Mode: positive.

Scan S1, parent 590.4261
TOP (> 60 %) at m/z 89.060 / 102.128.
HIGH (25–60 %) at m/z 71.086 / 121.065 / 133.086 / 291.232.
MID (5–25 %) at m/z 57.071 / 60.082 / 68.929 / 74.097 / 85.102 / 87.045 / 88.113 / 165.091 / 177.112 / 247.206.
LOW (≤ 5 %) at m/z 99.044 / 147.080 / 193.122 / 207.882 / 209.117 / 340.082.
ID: Ion formula C31H60NO9+; adduct and structure open. (p = 0.96). Retention time: 3.4 min. Energy setting: 30.

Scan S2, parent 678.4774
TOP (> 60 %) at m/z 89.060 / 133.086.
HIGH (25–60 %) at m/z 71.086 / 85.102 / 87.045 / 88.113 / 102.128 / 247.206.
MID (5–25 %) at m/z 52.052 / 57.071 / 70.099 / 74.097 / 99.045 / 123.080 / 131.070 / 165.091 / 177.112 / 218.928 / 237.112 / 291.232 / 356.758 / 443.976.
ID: Ion formula C35H68NO11+; adduct and structure open. Class: Phenol ethers. (p = 0.99). Retention time: 3.5 min. Energy setting: 30.

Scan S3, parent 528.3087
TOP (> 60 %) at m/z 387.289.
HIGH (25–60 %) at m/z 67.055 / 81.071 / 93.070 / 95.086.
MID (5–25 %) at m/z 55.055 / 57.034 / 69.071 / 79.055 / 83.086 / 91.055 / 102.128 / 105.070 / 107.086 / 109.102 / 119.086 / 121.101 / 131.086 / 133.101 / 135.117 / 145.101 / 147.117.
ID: Lipid: LPE 22:5 (C27H46NO7P, [M+H]+). Retention time: 3.5 min. Energy setting: 30.

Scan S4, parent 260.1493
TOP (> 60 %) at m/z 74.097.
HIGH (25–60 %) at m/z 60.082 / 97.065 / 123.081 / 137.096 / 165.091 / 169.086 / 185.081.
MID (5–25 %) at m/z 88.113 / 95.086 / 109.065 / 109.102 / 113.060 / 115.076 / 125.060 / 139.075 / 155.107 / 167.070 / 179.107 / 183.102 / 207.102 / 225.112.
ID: Ion formula C12H22NO5+; adduct and structure open. (p = 1.00). Retention time: 3.5 min. Energy setting: 30.

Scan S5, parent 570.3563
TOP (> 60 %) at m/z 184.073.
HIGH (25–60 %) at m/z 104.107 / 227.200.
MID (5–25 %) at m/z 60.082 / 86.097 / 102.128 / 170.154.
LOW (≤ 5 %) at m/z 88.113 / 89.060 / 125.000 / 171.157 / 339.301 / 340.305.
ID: lysophosphatidylcholine; LPC 22:5; C30H52NO7P; [M+H]+. Retention time: 3.5 min. Energy setting: 30.

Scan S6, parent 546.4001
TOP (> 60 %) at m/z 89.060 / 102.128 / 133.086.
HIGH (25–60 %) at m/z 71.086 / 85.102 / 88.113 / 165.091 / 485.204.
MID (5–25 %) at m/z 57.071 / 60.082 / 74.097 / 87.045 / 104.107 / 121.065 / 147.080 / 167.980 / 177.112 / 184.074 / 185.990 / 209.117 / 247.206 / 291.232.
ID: Ion formula C29H56NO8+; adduct and structure open. (p = 0.95). Retention time: 3.6 min. Energy setting: 30.

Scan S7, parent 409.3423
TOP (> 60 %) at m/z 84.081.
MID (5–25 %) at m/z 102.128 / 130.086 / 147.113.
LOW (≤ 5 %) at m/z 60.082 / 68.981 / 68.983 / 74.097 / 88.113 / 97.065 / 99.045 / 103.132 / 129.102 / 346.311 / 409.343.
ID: Assigned ions: 147.113 C6H15N2O2+, 130.086 C6H12NO2+, 102.128 C6H16N+, 84.081 C5H10N+. C24H45N2O3+; most likely C24H44N2O3 as [M+H]+. No structure assigned. Class: Carboxylic acids and derivatives. (p = 0.99). Retention time: 3.6 min. Energy setting: 30.

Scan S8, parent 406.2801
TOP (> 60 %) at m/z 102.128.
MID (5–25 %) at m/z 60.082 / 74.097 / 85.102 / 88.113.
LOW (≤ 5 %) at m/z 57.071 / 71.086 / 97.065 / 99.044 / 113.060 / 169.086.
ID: Ion formula probably C20H40NO7+. This ion alone may not settle the call. (p = 0.68). Retention time: 3.7 min. Energy setting: 30.

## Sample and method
Source: Homo sapiens
Instrument: Thermo Q Exactive Orbitrap
Study design: Untargeted lipidomics of MiaPaCa-2 pancreatic cancer cells compared between control and cystine limitation stress adapted (CLSA) cells. The study asks how chronic cystine limitation reprograms lipid metabolism.
Material: pancreatic cancer cells
Strain: MiaPaCa-2
Extract: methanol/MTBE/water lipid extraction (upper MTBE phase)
Sample: chromatography: Reversed phase; Cadenza CD-C18 HPLC column (3.0 μm) 2.0 mm i.d. x 150 mm length (Imtakt, CD025)
Study: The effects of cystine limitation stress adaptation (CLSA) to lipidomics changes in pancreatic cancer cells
